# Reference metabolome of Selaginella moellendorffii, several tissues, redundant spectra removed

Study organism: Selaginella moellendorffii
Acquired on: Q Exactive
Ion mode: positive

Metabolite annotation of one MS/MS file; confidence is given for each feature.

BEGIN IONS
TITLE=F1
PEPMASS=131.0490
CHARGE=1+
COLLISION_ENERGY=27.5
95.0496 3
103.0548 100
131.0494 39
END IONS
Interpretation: The ion is C9H7O+. (p = 1.00).
Ranked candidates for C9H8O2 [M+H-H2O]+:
Cinnamic acid, O=C(O)C=Cc1ccccc1 22%
other 78%
Assigned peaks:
m/z 131.0494 precursor
m/z 103.0548 C8H7+ (CO lost)

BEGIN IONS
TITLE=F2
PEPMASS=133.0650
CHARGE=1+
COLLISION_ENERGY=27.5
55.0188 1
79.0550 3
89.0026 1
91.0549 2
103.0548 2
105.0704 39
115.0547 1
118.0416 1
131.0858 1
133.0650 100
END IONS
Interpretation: The ion is C9H9O+. (p = 1.00).
Assigned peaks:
m/z 133.0650 precursor
m/z 105.0704 C8H9+ (CO lost)
m/z 103.0548 C8H7+ (CH2O lost)
m/z 91.0549 C7H7+ (C2H2O lost)
m/z 79.0550 C6H7+ (C3H2O lost)

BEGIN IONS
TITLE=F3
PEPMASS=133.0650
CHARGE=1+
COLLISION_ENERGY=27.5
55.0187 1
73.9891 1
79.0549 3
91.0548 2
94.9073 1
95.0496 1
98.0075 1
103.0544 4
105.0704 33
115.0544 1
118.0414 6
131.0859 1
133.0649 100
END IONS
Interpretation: The ion is C9H9O+. (p = 1.00).
Assigned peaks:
m/z 133.0649 precursor
m/z 118.0414 C8H6O+•
m/z 105.0704 C8H9+ (CO lost)
m/z 103.0544 C8H7+ (CH2O lost)
m/z 91.0548 C7H7+ (C2H2O lost)
m/z 79.0549 C6H7+ (C3H2O lost)

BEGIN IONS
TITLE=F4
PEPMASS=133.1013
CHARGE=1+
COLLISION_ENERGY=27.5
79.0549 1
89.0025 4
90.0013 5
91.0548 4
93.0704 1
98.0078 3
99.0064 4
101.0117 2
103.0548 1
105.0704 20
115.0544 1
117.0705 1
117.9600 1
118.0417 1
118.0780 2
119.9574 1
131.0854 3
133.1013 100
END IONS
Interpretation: The ion is C10H13+. (p = 1.00).
Assigned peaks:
m/z 133.1013 precursor
m/z 117.0705 C9H9+ (CH4 lost)
m/z 105.0704 C8H9+ (C2H4 lost)
m/z 103.0548 C8H7+ (C2H6 lost)
m/z 93.0704 C7H9+ (C3H4 lost)
m/z 91.0548 C7H7+ (C3H6 lost)
m/z 79.0549 C6H7+ (C4H6 lost)

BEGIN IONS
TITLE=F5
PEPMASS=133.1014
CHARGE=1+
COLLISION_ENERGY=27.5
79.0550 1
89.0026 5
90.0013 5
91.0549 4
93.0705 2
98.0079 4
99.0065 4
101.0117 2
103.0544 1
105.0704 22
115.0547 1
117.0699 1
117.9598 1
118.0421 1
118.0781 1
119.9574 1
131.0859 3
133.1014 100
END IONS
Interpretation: The ion is C10H13+. (p = 1.00).
Assigned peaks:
m/z 133.1014 precursor
m/z 117.0699 C9H9+ (CH4 lost)
m/z 105.0704 C8H9+ (C2H4 lost)
m/z 103.0544 C8H7+ (C2H6 lost)
m/z 93.0705 C7H9+ (C3H4 lost)
m/z 91.0549 C7H7+ (C3H6 lost)
m/z 79.0550 C6H7+ (C4H6 lost)

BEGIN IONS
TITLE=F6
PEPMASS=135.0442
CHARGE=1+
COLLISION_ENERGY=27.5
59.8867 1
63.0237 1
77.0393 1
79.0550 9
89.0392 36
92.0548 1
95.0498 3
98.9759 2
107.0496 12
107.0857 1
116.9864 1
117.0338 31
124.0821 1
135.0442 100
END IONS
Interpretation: The ion is C8H7O2+. (p = 1.00).
Assigned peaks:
m/z 135.0442 precursor
m/z 117.0338 C8H5O+ (H2O lost)
m/z 107.0496 C7H7O+ (CO lost)
m/z 89.0392 C7H5+ (CH2O2 lost)
m/z 79.0550 C6H7+ (C2O2 lost)

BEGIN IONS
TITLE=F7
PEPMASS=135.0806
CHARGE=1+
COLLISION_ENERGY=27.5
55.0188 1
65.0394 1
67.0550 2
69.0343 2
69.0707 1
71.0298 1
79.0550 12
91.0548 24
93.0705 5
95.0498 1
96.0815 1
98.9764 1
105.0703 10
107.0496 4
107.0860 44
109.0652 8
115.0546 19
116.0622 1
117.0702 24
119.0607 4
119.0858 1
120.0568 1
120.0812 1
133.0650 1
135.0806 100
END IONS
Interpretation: The ion is C9H11O+. (p = 1.00).
Assigned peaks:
m/z 135.0806 precursor
m/z 117.0702 C9H9+ (H2O lost)
m/z 109.0652 C7H9O+ (C2H2 lost)
m/z 107.0860 C8H11+ (CO lost)
m/z 107.0496 C7H7O+ (C2H4 lost)
m/z 105.0703 C8H9+ (CH2O lost)
m/z 93.0705 C7H9+ (C2H2O lost)
m/z 91.0548 C7H7+ (C2H4O lost)
m/z 79.0550 C6H7+ (C3H4O lost)

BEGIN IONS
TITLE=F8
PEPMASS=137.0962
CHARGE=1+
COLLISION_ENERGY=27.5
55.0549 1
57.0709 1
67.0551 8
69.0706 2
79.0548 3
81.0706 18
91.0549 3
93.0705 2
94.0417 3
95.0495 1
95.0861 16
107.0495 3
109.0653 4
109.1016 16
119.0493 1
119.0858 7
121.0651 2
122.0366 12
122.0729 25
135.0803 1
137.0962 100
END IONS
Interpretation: The ion is C9H13O+. (p = 1.00).
Assigned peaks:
m/z 137.0962 precursor
m/z 122.0729 C8H10O+•
m/z 121.0651 C8H9O+ (CH4 lost)
m/z 119.0858 C9H11+ (H2O lost)
m/z 109.1016 C8H13+ (CO lost)
m/z 109.0653 C7H9O+ (C2H4 lost)
m/z 107.0495 C7H7O+ (C2H6 lost)
m/z 95.0861 C7H11+ (C2H2O lost)
m/z 94.0417 C6H6O+•
m/z 93.0705 C7H9+ (C2H4O lost)
m/z 91.0549 C7H7+ (C2H6O lost)
m/z 81.0706 C6H9+ (C3H4O lost)
m/z 79.0548 C6H7+ (C3H6O lost)
m/z 69.0706 C5H9+ (C4H4O lost)
m/z 67.0551 C5H7+ (C4H6O lost)

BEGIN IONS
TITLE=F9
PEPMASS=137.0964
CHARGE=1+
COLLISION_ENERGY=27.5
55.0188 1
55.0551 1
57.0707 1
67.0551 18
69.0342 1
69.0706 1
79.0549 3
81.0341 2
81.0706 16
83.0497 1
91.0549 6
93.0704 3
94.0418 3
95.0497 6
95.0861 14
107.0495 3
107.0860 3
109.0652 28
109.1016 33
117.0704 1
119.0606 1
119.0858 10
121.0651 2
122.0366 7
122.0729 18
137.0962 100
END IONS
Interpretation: Ion C9H13O+, likely [M+H]+ of C9H12O; structure open. (p = 0.95).
Ranked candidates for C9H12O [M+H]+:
Mesitol, Cc1cc(C)c(O)c(C)c1 40%
2,4,4-trimethylcyclohexa-2,5-dien-1-one, CC1=CC(C)(C)C=CC1=O 20%
2,3,6-Trimethylphenol, Cc1ccc(C)c(O)c1C 6%
3,4,5-trimethylphenol, Cc1cc(O)cc(C)c1C 5%
2,3,5-trimethylphenol, Cc1cc(C)c(C)c(O)c1 4%
other 25%
Assigned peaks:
m/z 137.0962 precursor
m/z 122.0729 C8H10O+•
m/z 121.0651 C8H9O+ (CH4 lost)
m/z 119.0858 C9H11+ (H2O lost)
m/z 109.1016 C8H13+ (CO lost)
m/z 109.0652 C7H9O+ (C2H4 lost)
m/z 107.0860 C8H11+ (CH2O lost)
m/z 107.0495 C7H7O+ (C2H6 lost)
m/z 95.0861 C7H11+ (C2H2O lost)
m/z 95.0497 C6H7O+ (C3H6 lost)
m/z 93.0704 C7H9+ (C2H4O lost)
m/z 91.0549 C7H7+ (C2H6O lost)
m/z 81.0706 C6H9+ (C3H4O lost)
m/z 81.0341 C5H5O+ (C4H8 lost)
m/z 79.0549 C6H7+ (C3H6O lost)
m/z 67.0551 C5H7+ (C4H6O lost)
m/z 55.0551 C4H7+ (C5H6O lost)

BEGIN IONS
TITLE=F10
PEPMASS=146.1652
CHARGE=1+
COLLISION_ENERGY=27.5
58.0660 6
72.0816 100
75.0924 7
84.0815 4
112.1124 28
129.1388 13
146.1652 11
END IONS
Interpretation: spermidine, NCCCCNCCCN; C7H19N3, [M+H]+. No standard was run. Class: Organonitrogen compounds. (p = 0.92).
Ranked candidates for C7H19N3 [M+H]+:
spermidine, NCCCCNCCCN 92%
other 8%
Assigned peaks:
m/z 146.1652 precursor
m/z 129.1388 C7H17N2+ (NH3 lost)
m/z 75.0924 C3H11N2+ (C4H9N lost)
m/z 72.0816 C4H10N+ from *CCCCN
m/z 58.0660 C3H8N+ (C4H12N2 lost)

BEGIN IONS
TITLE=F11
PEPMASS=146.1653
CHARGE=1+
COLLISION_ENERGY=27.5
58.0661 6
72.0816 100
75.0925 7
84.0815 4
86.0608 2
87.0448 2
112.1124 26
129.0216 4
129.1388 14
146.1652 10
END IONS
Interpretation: spermidine, NCCCCNCCCN; C7H19N3, [M+H]+. No standard was run. Class: Organonitrogen compounds. (p = 0.91).
Ranked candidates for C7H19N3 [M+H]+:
spermidine, NCCCCNCCCN 91%
other 9%
Assigned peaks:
m/z 146.1652 precursor
m/z 129.1388 C7H17N2+ (NH3 lost)
m/z 75.0925 C3H11N2+ (C4H9N lost)
m/z 72.0816 C4H10N+ from *CCCCN
m/z 58.0661 C3H8N+ (C4H12N2 lost)

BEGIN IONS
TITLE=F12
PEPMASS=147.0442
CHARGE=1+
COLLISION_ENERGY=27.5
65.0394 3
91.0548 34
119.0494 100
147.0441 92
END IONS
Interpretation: The ion is C9H7O2+. (p = 1.00).
Assigned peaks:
m/z 147.0441 precursor
m/z 119.0494 C8H7O+ (CO lost)
m/z 91.0548 C7H7+ (C2O2 lost)

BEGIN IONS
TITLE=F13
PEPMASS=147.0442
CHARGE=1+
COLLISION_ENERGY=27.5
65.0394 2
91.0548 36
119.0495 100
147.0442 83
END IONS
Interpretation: The ion is C9H7O2+. (p = 1.00).
Assigned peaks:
m/z 147.0442 precursor
m/z 119.0495 C8H7O+ (CO lost)
m/z 91.0548 C7H7+ (C2O2 lost)

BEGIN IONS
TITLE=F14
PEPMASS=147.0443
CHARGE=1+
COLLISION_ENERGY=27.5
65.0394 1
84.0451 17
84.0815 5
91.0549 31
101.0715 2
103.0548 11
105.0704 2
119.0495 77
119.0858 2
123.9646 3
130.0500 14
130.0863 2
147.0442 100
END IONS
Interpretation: The ion is C9H7O2+. (p = 1.00).
Assigned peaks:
m/z 147.0442 precursor
m/z 119.0495 C8H7O+ (CO lost)
m/z 103.0548 C8H7+ (CO2 lost)
m/z 91.0549 C7H7+ (C2O2 lost)

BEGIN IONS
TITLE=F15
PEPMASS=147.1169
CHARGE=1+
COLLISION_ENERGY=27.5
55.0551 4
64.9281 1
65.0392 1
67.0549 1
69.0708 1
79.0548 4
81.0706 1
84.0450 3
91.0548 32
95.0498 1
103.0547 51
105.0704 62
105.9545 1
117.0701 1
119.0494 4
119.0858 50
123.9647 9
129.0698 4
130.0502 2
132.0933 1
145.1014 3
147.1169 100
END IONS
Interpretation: The ion is C11H15+. (p = 1.00).
Assigned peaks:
m/z 147.1169 precursor
m/z 119.0858 C9H11+ (C2H4 lost)
m/z 105.0704 C8H9+ (C3H6 lost)
m/z 103.0547 C8H7+ (C3H8 lost)
m/z 91.0548 C7H7+ (C4H8 lost)
m/z 79.0548 C6H7+ (C5H8 lost)
m/z 55.0551 C4H7+ (C7H8 lost)

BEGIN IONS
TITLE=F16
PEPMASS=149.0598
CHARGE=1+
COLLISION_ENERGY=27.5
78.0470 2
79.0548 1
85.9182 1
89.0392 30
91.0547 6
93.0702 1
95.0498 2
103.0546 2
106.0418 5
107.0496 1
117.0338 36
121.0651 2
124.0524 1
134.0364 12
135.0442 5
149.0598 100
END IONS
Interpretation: The ion is C9H9O2+. (p = 1.00).
Assigned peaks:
m/z 149.0598 precursor
m/z 135.0442 C8H7O2+ (CH2 lost)
m/z 134.0364 C8H6O2+•
m/z 121.0651 C8H9O+ (CO lost)
m/z 117.0338 C8H5O+ (CH4O lost)
m/z 106.0418 C7H6O+•
m/z 103.0546 C8H7+ (CH2O2 lost)
m/z 95.0498 C6H7O+ (C3H2O lost)
m/z 91.0547 C7H7+ (C2H2O2 lost)
m/z 89.0392 C7H5+ (C2H4O2 lost)

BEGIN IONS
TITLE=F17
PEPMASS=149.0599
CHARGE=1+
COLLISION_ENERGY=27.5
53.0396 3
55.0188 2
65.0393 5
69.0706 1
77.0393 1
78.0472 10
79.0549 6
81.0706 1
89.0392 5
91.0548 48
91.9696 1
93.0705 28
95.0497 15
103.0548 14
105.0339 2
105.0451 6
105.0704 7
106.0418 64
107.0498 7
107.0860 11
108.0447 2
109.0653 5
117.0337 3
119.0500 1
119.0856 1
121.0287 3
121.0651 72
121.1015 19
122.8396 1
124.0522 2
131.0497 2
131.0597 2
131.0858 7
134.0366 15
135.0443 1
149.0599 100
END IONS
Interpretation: The ion is C9H9O2+. (p = 1.00).
Assigned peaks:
m/z 149.0599 precursor
m/z 134.0366 C8H6O2+•
m/z 121.0651 C8H9O+ (CO lost)
m/z 121.0287 C7H5O2+ (C2H4 lost)
m/z 117.0337 C8H5O+ (CH4O lost)
m/z 107.0498 C7H7O+ (C2H2O lost)
m/z 106.0418 C7H6O+•
m/z 105.0704 C8H9+ (CO2 lost)
m/z 103.0548 C8H7+ (CH2O2 lost)
m/z 95.0497 C6H7O+ (C3H2O lost)
m/z 93.0705 C7H9+ (C2O2 lost)
m/z 91.0548 C7H7+ (C2H2O2 lost)
m/z 89.0392 C7H5+ (C2H4O2 lost)
m/z 79.0549 C6H7+ (C3H2O2 lost)
m/z 78.0472 C6H6+•
m/z 65.0393 C5H5+ (C4H4O2 lost)

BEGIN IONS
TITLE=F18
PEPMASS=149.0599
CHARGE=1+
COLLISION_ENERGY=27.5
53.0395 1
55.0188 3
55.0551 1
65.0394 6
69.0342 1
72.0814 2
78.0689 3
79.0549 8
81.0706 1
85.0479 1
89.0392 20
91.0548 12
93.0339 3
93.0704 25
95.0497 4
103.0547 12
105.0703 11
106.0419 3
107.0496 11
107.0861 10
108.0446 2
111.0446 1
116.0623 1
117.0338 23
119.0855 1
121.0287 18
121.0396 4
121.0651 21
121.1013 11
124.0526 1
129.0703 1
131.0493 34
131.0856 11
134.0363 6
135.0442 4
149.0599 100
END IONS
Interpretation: The ion is C9H9O2+. (p = 1.00).
Assigned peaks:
m/z 149.0599 precursor
m/z 135.0442 C8H7O2+ (CH2 lost)
m/z 134.0363 C8H6O2+•
m/z 131.0493 C9H7O+ (H2O lost)
m/z 121.0651 C8H9O+ (CO lost)
m/z 121.0287 C7H5O2+ (C2H4 lost)
m/z 117.0338 C8H5O+ (CH4O lost)
m/z 107.0496 C7H7O+ (C2H2O lost)
m/z 105.0703 C8H9+ (CO2 lost)
m/z 103.0547 C8H7+ (CH2O2 lost)
m/z 95.0497 C6H7O+ (C3H2O lost)
m/z 93.0704 C7H9+ (C2O2 lost)
m/z 93.0339 C6H5O+ (C3H4O lost)
m/z 91.0548 C7H7+ (C2H2O2 lost)
m/z 89.0392 C7H5+ (C2H4O2 lost)
m/z 79.0549 C6H7+ (C3H2O2 lost)
m/z 69.0342 C4H5O+ (C5H4O lost)
m/z 65.0394 C5H5+ (C4H4O2 lost)
m/z 55.0188 C3H3O+ (C6H6O lost)
